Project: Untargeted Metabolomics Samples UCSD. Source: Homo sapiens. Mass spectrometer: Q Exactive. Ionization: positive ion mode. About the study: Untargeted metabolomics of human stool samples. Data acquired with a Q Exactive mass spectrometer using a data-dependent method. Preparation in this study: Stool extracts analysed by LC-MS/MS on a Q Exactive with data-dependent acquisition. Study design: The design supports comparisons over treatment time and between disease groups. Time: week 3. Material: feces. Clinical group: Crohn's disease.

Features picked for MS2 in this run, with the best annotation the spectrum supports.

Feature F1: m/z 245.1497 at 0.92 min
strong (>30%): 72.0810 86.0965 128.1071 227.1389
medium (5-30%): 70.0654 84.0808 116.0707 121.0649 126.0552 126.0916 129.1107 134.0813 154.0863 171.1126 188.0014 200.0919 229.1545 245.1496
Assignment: Likely formula C11H20N2O4 ([M+H]+, ion C11H21N2O4+). Likely class: Carboxylic acids and derivatives. Estimated probability 0.96.
Assigned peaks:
- 245.1496 = precursor
- 227.1389 = C11H19N2O3+
- 200.0919 = C9H14NO4+
- 171.1126 = C8H15N2O2+
- 154.0863 = C8H12NO2+
- 134.0813 = C5H12NO3+
- 128.1071 = C7H14NO+
- 126.0916 = C7H12NO+
- 126.0552 = C6H8NO2+
- 121.0649 = C8H9O+
- 116.0707 = C5H10NO2+
- 86.0965 = C5H12N+
- 84.0808 = C5H10N+
- 72.0810 = C4H10N+
- 70.0654 = C4H8N+

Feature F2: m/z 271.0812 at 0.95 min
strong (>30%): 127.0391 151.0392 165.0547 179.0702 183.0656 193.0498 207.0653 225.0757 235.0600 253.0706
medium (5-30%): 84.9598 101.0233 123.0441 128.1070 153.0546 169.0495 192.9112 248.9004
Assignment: Level 4: C12H14O7 | [M+H]+.
Assigned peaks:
- 253.0706 = C12H13O6+
- 235.0600 = C12H11O5+
- 225.0757 = C11H13O5+
- 207.0653 = C11H11O4+
- 193.0498 = C10H9O4+
- 183.0656 = C9H11O4+
- 179.0702 = C10H11O3+
- 169.0495 = C8H9O4+
- 165.0547 = C9H9O3+
- 153.0546 = C8H9O3+
- 151.0392 = C8H7O3+
- 127.0391 = C6H7O3+
- 123.0441 = C7H7O2+
- 101.0233 = C4H5O3+

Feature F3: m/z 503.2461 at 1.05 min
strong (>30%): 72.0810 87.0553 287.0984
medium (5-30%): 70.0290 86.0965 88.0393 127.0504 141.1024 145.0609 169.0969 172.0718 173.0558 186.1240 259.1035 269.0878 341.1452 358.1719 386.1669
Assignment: Likely formula C20H34N6O9 ([M+H]+, ion C20H35N6O9+). Estimated probability 0.99.
Assigned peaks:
- 386.1669 = C15H24N5O7+
- 358.1719 = C14H24N5O6+
- 341.1452 = C14H21N4O6+
- 287.0984 = C10H15N4O6+
- 186.1240 = C8H16N3O2+
- 173.0558 = C6H9N2O4+
- 172.0718 = C6H10N3O3+
- 169.0969 = C8H13N2O2+
- 145.0609 = C5H9N2O3+
- 141.1024 = C7H13N2O+
- 127.0504 = C5H7N2O2+
- 88.0393 = C3H6NO2+
- 87.0553 = C3H7N2O+
- 86.0965 = C5H12N+
- 72.0810 = C4H10N+
- 70.0290 = C3H4NO+

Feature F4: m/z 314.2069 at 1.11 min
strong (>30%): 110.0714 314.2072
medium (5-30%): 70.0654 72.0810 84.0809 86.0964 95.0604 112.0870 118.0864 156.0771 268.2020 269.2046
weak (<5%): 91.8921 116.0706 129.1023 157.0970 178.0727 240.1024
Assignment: Composition C15H28N3O4+; not identified further. Estimated probability 1.00.
Assigned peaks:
- 314.2072 = precursor
- 268.2020 = C14H26N3O2+
- 157.0970 = C7H13N2O2+
- 156.0771 = C6H10N3O2+
- 129.1023 = C6H13N2O+
- 118.0864 = C5H12NO2+
- 116.0706 = C5H10NO2+
- 112.0870 = C5H10N3+
- 110.0714 = C5H8N3+
- 95.0604 = C5H7N2+
- 86.0964 = C5H12N+
- 84.0809 = C5H10N+
- 72.0810 = C4H10N+
- 70.0654 = C4H8N+

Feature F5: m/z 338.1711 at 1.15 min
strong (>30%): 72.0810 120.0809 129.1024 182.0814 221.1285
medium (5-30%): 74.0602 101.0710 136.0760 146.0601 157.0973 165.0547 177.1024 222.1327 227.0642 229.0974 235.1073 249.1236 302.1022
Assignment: Likely formula C16H23N3O5 ([M+H]+, ion C16H24N3O5+). Estimated probability 0.93.
Candidates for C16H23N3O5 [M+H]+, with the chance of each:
- Gly-Val-Tyr, CC(C)C(NC(=O)CN)C(=O)NC(Cc1ccc(O)cc1)C(=O)O: 19%
- Val-Gly-Tyr, CC(C)C(N)C(=O)NCC(=O)NC(Cc1ccc(O)cc1)C(=O)O: 4%
- something else: 77%
Assigned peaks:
- 249.1236 = C13H17N2O3+
- 235.1073 = C12H15N2O3+
- 229.0974 = C13H13N2O2+
- 221.1285 = C12H17N2O2+
- 182.0814 = C9H12NO3+
- 177.1024 = C10H13N2O+
- 165.0547 = C9H9O3+
- 157.0973 = C7H13N2O2+
- 146.0601 = C9H8NO+
- 136.0760 = C8H10NO+
- 129.1024 = C6H13N2O+
- 120.0809 = C8H10N+
- 101.0710 = C4H9N2O+
- 74.0602 = C3H8NO+
- 72.0810 = C4H10N+

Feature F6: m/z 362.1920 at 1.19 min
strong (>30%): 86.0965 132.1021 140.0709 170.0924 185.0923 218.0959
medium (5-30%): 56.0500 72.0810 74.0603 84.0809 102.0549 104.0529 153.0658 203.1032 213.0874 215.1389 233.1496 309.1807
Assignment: Likely formula C15H27N3O7 ([M+H]+, ion C15H28N3O7+). Estimated probability 0.92.
Assigned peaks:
- 233.1496 = C10H21N2O4+
- 215.1389 = C10H19N2O3+
- 213.0874 = C9H13N2O4+
- 203.1032 = C8H15N2O4+
- 185.0923 = C8H13N2O3+
- 170.0924 = C7H12N3O2+
- 153.0658 = C7H9N2O2+
- 140.0709 = C7H10NO2+
- 132.1021 = C6H14NO2+
- 102.0549 = C4H8NO2+
- 86.0965 = C5H12N+
- 84.0809 = C5H10N+
- 74.0603 = C3H8NO+
- 72.0810 = C4H10N+
- 56.0500 = C3H6N+

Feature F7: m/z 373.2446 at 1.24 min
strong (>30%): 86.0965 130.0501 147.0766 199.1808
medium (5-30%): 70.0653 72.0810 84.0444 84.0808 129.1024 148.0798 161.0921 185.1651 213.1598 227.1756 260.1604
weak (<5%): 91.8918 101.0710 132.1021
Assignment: Likely formula C17H32N4O5 ([M+H]+, ion C17H33N4O5+). Estimated probability 0.97.
Assigned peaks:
- 260.1604 = C11H22N3O4+
- 227.1756 = C12H23N2O2+
- 213.1598 = C11H21N2O2+
- 199.1808 = C11H23N2O+
- 185.1651 = C10H21N2O+
- 161.0921 = C6H13N2O3+
- 147.0766 = C5H11N2O3+
- 132.1021 = C6H14NO2+
- 130.0501 = C5H8NO3+
- 129.1024 = C6H13N2O+
- 101.0710 = C4H9N2O+
- 86.0965 = C5H12N+
- 84.0808 = C5H10N+
- 84.0444 = C4H6NO+
- 72.0810 = C4H10N+
- 70.0653 = C4H8N+

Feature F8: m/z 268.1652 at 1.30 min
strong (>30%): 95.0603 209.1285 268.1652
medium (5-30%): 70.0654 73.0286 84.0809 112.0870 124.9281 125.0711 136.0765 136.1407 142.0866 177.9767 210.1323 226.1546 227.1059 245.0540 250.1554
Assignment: Likely formula C13H21N3O3 ([M+H]+, ion C13H22N3O3+). Estimated probability 0.81.
Candidates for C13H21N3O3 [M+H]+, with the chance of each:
- O=C(O)CCCCCCC(=O)NCCc1cnc[nH]1 (in silico): 12%
- His-C7:0, CCCCCCC(=O)NC(Cc1ncc[nH]1)C(=O)O: 5%
- 2-(heptanoylamino)-3-(1H-imidazol-5-yl)propanoic acid, CCCCCCC(=O)NC(Cc1cnc[nH]1)C(=O)O (in silico): 4%
- something else: 79%
Assigned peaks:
- 268.1652 = precursor
- 250.1554 = C13H20N3O2+
- 226.1546 = C11H20N3O2+
- 209.1285 = C11H17N2O2+
- 142.0866 = C7H12NO2+
- 136.0765 = C8H10NO+
- 125.0711 = C6H9N2O+
- 112.0870 = C5H10N3+
- 95.0603 = C5H7N2+
- 84.0809 = C5H10N+
- 73.0286 = C3H5O2+
- 70.0654 = C4H8N+

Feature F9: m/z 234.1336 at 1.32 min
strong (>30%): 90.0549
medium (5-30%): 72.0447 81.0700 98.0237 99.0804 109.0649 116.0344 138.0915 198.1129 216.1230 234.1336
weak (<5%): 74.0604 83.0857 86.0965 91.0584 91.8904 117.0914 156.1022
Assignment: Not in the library, but it fragments like pantothenic acid (CC(C)(CO)C(O)C(=O)NCCC(=O)O) offset by +14.0157 = +CH2. Likely C10H19NO5, observed as [M+H]+. Treat the relationship as a lead only.
Assigned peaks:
- 234.1336 = precursor
- 216.1230 = C10H18NO4+
- 198.1129 = C10H16NO3+
- 156.1022 = C8H14NO2+
- 138.0915 = C8H12NO+
- 117.0914 = C6H13O2+
- 116.0344 = C4H6NO3+
- 109.0649 = C7H9O+
- 99.0804 = C6H11O+
- 98.0237 = C4H4NO2+
- 90.0549 = C3H8NO2+
- 86.0965 = C5H12N+
- 83.0857 = C6H11+
- 81.0700 = C6H9+
- 74.0604 = C3H8NO+
- 72.0447 = C3H6NO+

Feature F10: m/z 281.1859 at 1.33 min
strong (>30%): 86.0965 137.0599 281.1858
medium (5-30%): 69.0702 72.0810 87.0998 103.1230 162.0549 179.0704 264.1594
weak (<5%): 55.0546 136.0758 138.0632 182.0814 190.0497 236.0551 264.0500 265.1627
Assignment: Likely formula C15H24N2O3 ([M+H]+, ion C15H25N2O3+). Likely class: Phenols. Estimated probability 0.94.
Candidates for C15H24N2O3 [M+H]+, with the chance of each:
- COc1cc(CCC(=O)NCCCCCN)ccc1O (in silico): 21%
- something else: 79%
Assigned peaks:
- 281.1858 = precursor
- 264.1594 = C15H22NO3+
- 179.0704 = C10H11O3+
- 137.0599 = C8H9O2+
- 103.1230 = C5H15N2+
- 86.0965 = C5H12N+
- 72.0810 = C4H10N+
- 69.0702 = C5H9+

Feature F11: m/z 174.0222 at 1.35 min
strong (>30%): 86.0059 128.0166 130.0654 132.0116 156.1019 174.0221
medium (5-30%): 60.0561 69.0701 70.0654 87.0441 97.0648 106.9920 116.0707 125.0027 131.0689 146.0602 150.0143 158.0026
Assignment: Composition C6H8NO3S+; not identified further. Estimated probability 0.98.
Candidates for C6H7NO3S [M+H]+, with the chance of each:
- CC(=O)C1=NC(C(=O)O)CS1 (in silico): 16%
- 7-oxo-4-thia-1-azabicyclo[3.2.0]heptane-2-carboxylic acid, O=C(O)C1CSC2CC(=O)N21: 11%
- 7-oxo-4-thia-1-azabicyclo[3.2.0]heptane-3-carboxylic acid, O=C(O)C1CN2C(=O)CC2S1: 4%
- something else: 69%
Assigned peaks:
- 174.0221 = precursor
- 132.0116 = C4H6NO2S+
- 128.0166 = C5H6NOS+
- 87.0441 = C4H7O2+
- 86.0059 = C3H4NS+
- 70.0654 = C4H8N+

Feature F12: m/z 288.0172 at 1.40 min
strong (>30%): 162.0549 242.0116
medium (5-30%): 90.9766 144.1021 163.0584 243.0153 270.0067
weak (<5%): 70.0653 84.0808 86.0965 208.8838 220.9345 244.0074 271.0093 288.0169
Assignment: Likely formula C10H9NO7S ([M+H]+, ion C10H10NO7S+). Estimated probability 0.97.
Candidates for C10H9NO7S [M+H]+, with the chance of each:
- O=C(O)CC1C(=O)Nc2ccc(OS(=O)(=O)O)cc21 (in silico): 11%
- something else: 89%
Assigned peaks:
- 288.0169 = precursor
- 270.0067 = C10H8NO6S+
- 242.0116 = C9H8NO5S+
- 162.0549 = C9H8NO2+

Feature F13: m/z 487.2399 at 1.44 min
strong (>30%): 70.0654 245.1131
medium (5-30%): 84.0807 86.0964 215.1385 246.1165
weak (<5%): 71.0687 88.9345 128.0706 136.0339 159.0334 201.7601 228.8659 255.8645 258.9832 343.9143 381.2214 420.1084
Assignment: Likely formula C21H34N4O9 ([M+H]+, ion C21H35N4O9+). Likely class: Polypeptides. Estimated probability 0.96.
Candidates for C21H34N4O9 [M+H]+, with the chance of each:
- CC(C)CC(N)C(=O)NC(CCC(=O)O)C(=O)N1CCCC1C(=O)NC(CCC(=O)O)C(=O)O (in silico): 7%
- CCC(C)C(N)C(=O)NC(CCC(=O)O)C(=O)N1CCCC1C(=O)NC(CCC(=O)O)C(=O)O (in silico): 5%
- something else: 88%
Assigned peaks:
- 245.1131 = C10H17N2O5+
- 215.1385 = C10H19N2O3+
- 86.0964 = C5H12N+
- 84.0807 = C5H10N+
- 70.0654 = C4H8N+

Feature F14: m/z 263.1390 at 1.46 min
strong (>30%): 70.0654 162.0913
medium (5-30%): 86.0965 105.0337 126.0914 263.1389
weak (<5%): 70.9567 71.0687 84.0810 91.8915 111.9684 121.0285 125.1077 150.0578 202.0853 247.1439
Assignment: Best ion formula, uncertain: C14H19N2O3+. Estimated probability 0.68.
Assigned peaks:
- 263.1389 = precursor
- 162.0913 = C10H12NO+
- 126.0914 = C7H12NO+
- 121.0285 = C7H5O2+
- 105.0337 = C7H5O+
- 86.0965 = C5H12N+
- 70.0654 = C4H8N+

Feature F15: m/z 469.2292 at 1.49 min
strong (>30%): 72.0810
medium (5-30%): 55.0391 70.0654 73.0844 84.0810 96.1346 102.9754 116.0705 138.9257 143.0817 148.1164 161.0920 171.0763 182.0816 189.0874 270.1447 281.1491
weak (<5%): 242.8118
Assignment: Composition C21H33N4O8+; not identified further. Another ion of the same compound would help confirm this. Estimated probability 0.95.
Assigned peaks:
- 281.1491 = C14H21N2O4+
- 270.1447 = C12H20N3O4+
- 189.0874 = C7H13N2O4+
- 182.0816 = C9H12NO3+
- 171.0763 = C7H11N2O3+
- 161.0920 = C6H13N2O3+
- 143.0817 = C6H11N2O2+
- 116.0705 = C5H10NO2+
- 84.0810 = C5H10N+
- 72.0810 = C4H10N+
- 70.0654 = C4H8N+

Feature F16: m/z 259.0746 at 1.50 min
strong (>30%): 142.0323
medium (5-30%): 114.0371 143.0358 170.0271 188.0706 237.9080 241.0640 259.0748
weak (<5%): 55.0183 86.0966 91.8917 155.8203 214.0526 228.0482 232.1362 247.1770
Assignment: Likely formula C10H14N2O4S ([M+H]+, ion C10H15N2O4S+). Likely class: Carboxylic acids and derivatives. Estimated probability 0.94.
Assigned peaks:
- 259.0748 = precursor
- 241.0640 = C10H13N2O3S+
- 214.0526 = C9H12NO3S+
- 170.0271 = C7H8NO2S+
- 142.0323 = C6H8NOS+
- 114.0371 = C5H8NS+
- 86.0966 = C5H12N+

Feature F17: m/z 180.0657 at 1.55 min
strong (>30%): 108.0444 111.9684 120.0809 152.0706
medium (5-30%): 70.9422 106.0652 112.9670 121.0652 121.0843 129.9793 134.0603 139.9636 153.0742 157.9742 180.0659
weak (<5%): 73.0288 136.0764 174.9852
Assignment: Composition C9H10NO3+; not identified further. Estimated probability 0.99.
Candidates, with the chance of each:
- 2-[2-formyl-5-(hydroxymethyl)pyrrol-1-yl]propanoic acid, CC(C(=O)O)n1c(C=O)ccc1CO as [M+H-H2O]+ (in silico): 12%
- CC1C(=O)OCc2ccc(C=O)n21 as [M+H]+: 8%
- something else: 80%
Assigned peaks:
- 180.0659 = precursor
- 152.0706 = C8H10NO2+
- 134.0603 = C8H8NO+
- 121.0652 = C8H9O+
- 108.0444 = C6H6NO+
- 106.0652 = C7H8N+
- 73.0288 = C3H5O2+

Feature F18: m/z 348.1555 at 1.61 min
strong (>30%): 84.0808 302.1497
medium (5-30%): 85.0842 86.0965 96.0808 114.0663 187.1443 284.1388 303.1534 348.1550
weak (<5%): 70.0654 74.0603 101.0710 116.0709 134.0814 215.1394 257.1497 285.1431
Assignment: Best ion formula, uncertain: C17H22N3O5+. Another ion of the same compound would help confirm this. Estimated probability 0.72.
Assigned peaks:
- 348.1550 = precursor
- 302.1497 = C16H20N3O3+
- 284.1388 = C16H18N3O2+
- 114.0663 = C4H8N3O+
- 101.0710 = C4H9N2O+
- 96.0808 = C6H10N+
- 86.0965 = C5H12N+
- 84.0808 = C5H10N+

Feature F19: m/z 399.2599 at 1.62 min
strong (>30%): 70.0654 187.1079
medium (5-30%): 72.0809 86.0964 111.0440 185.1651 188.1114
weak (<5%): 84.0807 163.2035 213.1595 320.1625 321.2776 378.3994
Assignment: Likely formula C19H34N4O5 ([M+H]+, ion C19H35N4O5+). Likely class: Polypeptides. Estimated probability 0.99.
Candidates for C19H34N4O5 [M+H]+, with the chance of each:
- CC(C)CC(N)C(=O)NC(C(=O)N1CCCC1C(=O)NC(C)C(=O)O)C(C)C (in silico): 6%
- CCC(C)C(N)C(=O)NC(C(=O)N1CCCC1C(=O)NC(C)C(=O)O)C(C)C (in silico): 4%
- CCC(C)C(NC(=O)C(N)C(C)C)C(=O)N1CCCC1C(=O)NC(C)C(=O)O (in silico): 4%
- something else: 86%
Assigned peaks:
- 213.1595 = C11H21N2O2+
- 187.1079 = C8H15N2O3+
- 185.1651 = C10H21N2O+
- 111.0440 = C6H7O2+
- 86.0964 = C5H12N+
- 72.0809 = C4H10N+
- 70.0654 = C4H8N+

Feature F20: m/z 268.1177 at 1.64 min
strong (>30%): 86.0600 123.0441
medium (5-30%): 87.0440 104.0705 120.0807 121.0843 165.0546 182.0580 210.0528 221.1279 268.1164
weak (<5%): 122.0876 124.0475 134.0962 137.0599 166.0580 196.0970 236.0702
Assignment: Likely formula C13H17NO5 ([M+H]+, ion C13H18NO5+). Likely class: Carboxylic acids and derivatives. Estimated probability 0.97.
Candidates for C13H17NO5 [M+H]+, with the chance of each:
- O=C(O)CCCNC(=O)CCc1ccc(O)c(O)c1 (in silico): 22%
- something else: 78%
Assigned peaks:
- 268.1164 = precursor
- 210.0528 = C10H10O5+•
- 182.0580 = C9H10O4+•
- 165.0546 = C9H9O3+
- 123.0441 = C7H7O2+
- 120.0807 = C8H10N+
- 104.0705 = C4H10NO2+
- 87.0440 = C4H7O2+
- 86.0600 = C4H8NO+

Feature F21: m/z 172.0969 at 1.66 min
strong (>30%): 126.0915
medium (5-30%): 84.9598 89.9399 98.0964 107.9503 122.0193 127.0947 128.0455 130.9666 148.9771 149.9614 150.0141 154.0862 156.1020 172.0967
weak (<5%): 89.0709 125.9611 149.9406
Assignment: Likely formula C8H13NO3 ([M+H]+, ion C8H14NO3+). Estimated probability 0.94.
Assigned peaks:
- 172.0967 = precursor
- 154.0862 = C8H12NO2+
- 126.0915 = C7H12NO+
- 98.0964 = C6H12N+

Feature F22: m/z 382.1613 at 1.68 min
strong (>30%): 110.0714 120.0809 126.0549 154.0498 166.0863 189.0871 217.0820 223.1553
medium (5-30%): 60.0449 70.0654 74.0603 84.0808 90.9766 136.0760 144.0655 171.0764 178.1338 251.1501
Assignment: Likely formula C17H23N3O7 ([M+H]+, ion C17H24N3O7+). Estimated probability 0.93.
Candidates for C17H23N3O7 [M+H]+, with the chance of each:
- Asp-Thr-Phe, CC(O)C(NC(=O)C(N)CC(=O)O)C(=O)NC(Cc1ccccc1)C(=O)O: 9%
- Ser-Glu-Phe, NC(CO)C(=O)NC(CCC(=O)O)C(=O)NC(Cc1ccccc1)C(=O)O: 7%
- Glu-Ser-Phe, NC(CCC(=O)O)C(=O)NC(CO)C(=O)NC(Cc1ccccc1)C(=O)O: 4%
- something else: 80%
Assigned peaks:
- 217.0820 = C8H13N2O5+
- 189.0871 = C7H13N2O4+
- 178.1338 = C10H16N3+
- 171.0764 = C7H11N2O3+
- 166.0863 = C9H12NO2+
- 154.0498 = C7H8NO3+
- 144.0655 = C6H10NO3+
- 136.0760 = C8H10NO+
- 126.0549 = C6H8NO2+
- 120.0809 = C8H10N+
- 110.0714 = C5H8N3+
- 84.0808 = C5H10N+
- 74.0603 = C3H8NO+
- 70.0654 = C4H8N+
- 60.0449 = C2H6NO+

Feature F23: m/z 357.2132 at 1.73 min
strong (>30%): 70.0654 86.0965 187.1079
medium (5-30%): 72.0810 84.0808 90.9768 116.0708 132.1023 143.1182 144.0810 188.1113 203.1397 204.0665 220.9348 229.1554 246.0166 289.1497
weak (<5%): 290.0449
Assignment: Likely formula C16H28N4O5 ([M+H]+, ion C16H29N4O5+). Likely class: Polypeptides. Estimated probability 0.98.
Assigned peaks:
- 289.1497 = C11H21N4O5+
- 229.1554 = C11H21N2O3+
- 203.1397 = C9H19N2O3+
- 187.1079 = C8H15N2O3+
- 144.0810 = C10H10N+
- 143.1182 = C7H15N2O+
- 132.1023 = C6H14NO2+
- 116.0708 = C5H10NO2+
- 86.0965 = C5H12N+
- 84.0808 = C5H10N+
- 72.0810 = C4H10N+
- 70.0654 = C4H8N+

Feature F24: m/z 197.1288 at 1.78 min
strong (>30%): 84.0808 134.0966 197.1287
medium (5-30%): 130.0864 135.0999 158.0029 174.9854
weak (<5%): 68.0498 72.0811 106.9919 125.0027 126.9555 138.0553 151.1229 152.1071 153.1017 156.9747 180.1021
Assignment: Composition C10H17N2O2+; not identified further. Likely class: Carboxylic acids and derivatives. Possibly formed in the source. Estimated probability 1.00.
Assigned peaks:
- 197.1287 = precursor
- 134.0966 = C9H12N+
- 130.0864 = C6H12NO2+
- 84.0808 = C5H10N+

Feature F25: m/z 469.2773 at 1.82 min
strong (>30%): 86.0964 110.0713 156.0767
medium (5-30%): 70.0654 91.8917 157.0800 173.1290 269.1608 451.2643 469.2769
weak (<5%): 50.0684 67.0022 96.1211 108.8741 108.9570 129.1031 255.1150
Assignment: Likely formula C21H36N6O6 ([M+H]+, ion C21H37N6O6+). Likely class: Polypeptides. Estimated probability 0.98.
Assigned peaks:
- 469.2769 = precursor
- 269.1608 = C12H21N4O3+
- 173.1290 = C8H17N2O2+
- 156.0767 = C6H10N3O2+
- 129.1031 = C6H13N2O+
- 110.0713 = C5H8N3+
- 86.0964 = C5H12N+
- 70.0654 = C4H8N+

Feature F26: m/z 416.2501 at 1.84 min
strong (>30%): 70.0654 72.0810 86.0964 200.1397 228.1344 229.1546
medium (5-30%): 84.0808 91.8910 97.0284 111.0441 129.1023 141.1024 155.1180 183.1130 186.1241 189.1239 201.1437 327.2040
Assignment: Likely formula C18H33N5O6 ([M+H]+, ion C18H34N5O6+). Estimated probability 0.98.
Assigned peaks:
- 229.1546 = C11H21N2O3+
- 228.1344 = C10H18N3O3+
- 200.1397 = C9H18N3O2+
- 189.1239 = C8H17N2O3+
- 186.1241 = C8H16N3O2+
- 183.1130 = C9H15N2O2+
- 155.1180 = C8H15N2O+
- 141.1024 = C7H13N2O+
- 129.1023 = C6H13N2O+
- 111.0441 = C6H7O2+
- 97.0284 = C5H5O2+
- 86.0964 = C5H12N+
- 84.0808 = C5H10N+
- 72.0810 = C4H10N+
- 70.0654 = C4H8N+

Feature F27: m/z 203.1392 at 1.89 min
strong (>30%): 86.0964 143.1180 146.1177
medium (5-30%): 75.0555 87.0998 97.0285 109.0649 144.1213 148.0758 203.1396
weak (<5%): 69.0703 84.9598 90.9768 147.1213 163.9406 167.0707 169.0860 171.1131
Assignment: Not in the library, but it fragments like Gly-Leu (CC(C)CC(NC(=O)CN)C(=O)O) offset by +14.0157 = +CH2. Formula C9H18N2O3, [M+H]+. Treat the relationship as a lead only.
Assigned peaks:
- 203.1396 = precursor
- 171.1131 = C8H15N2O2+
- 146.1177 = C7H16NO2+
- 143.1180 = C7H15N2O+
- 109.0649 = C7H9O+
- 86.0964 = C5H12N+
- 75.0555 = C2H7N2O+

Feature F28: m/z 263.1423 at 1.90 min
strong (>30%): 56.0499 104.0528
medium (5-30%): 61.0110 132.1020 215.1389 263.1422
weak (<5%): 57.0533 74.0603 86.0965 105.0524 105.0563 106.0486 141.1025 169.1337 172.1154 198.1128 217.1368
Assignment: Likely formula C11H22N2O3S ([M+H]+, ion C11H23N2O3S+). Likely class: Carboxylic acids and derivatives. Estimated probability 1.00.
Candidates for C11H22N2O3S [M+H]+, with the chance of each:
- methionylisoleucine, CCC(C)C(NC(=O)C(N)CCSC)C(=O)O: 42%
- Met-Leu, CSCCC(N)C(=O)NC(CC(C)C)C(=O)O: 17%
- something else: 41%
Assigned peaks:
- 263.1422 = precursor
- 215.1389 = C10H19N2O3+
- 132.1020 = C6H14NO2+
- 104.0528 = C4H10NS+
- 86.0965 = C5H12N+
- 74.0603 = C3H8NO+
- 61.0110 = C2H5S+
- 56.0499 = C3H6N+

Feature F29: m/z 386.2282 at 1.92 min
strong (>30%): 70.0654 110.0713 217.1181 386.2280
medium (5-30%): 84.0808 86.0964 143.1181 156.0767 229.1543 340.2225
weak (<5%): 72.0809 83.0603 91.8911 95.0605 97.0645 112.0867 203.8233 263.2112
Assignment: Best ion formula, uncertain: C18H32N3O6+. Estimated probability 0.74.
Assigned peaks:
- 386.2280 = precursor
- 340.2225 = C17H30N3O4+
- 263.2112 = C16H27N2O+
- 229.1543 = C11H21N2O3+
- 217.1181 = C9H17N2O4+
- 156.0767 = C6H10N3O2+
- 143.1181 = C7H15N2O+
- 112.0867 = C5H10N3+
- 110.0713 = C5H8N3+
- 97.0645 = C6H9O+
- 95.0605 = C5H7N2+
- 86.0964 = C5H12N+
- 84.0808 = C5H10N+
- 83.0603 = C4H7N2+
- 72.0809 = C4H10N+
- 70.0654 = C4H8N+
